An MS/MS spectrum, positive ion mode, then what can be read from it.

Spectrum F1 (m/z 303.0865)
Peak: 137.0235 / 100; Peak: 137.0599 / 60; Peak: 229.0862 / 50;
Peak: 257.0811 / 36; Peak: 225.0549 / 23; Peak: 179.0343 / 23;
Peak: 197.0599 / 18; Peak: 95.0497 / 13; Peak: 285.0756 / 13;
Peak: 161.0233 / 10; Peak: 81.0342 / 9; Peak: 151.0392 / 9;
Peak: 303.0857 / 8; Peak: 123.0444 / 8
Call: Ion C16H15O6+, likely [M+H]+ of C16H14O6; structure open. (p = 0.99). Energy setting: 27.5.
Chance of each structure for C16H14O6 [M+H]+: 21% Erycibenin d, COc1cc(C2Oc3cc(O)ccc3C(=O)C2O)ccc1O; 4% COc1ccc(C2Oc3cc(O)ccc3C(=O)C2O)cc1O (in silico); 3% 2,3',6-Trihydroxy-4'-methoxybenzylcoumaranone, COc1ccc(CC2(O)Oc3cc(O)ccc3C2=O)cc1O; 72% something else
Annotated peaks: 303.0857 C16H15O6+ precursor; 285.0756 C16H13O5+ (H2O lost); 257.0811 C15H13O4+ (CH2O2 lost); 229.0862 C14H13O3+ (C2H2O3 lost); 225.0549 C14H9O3+ (C2H6O3 lost); 197.0599 C13H9O2+; 179.0343 C9H7O4+; 161.0233 C9H5O3+; 151.0392 C8H7O3+; 137.0599 C8H9O2+; 137.0235 C7H5O3+; 123.0444 C7H7O2+; 95.0497 C6H7O+; 81.0342 C5H5O+

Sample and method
Species named by the depositors: Rhynchosia volubilis
Mass spectrometer: Q Exactive
Title: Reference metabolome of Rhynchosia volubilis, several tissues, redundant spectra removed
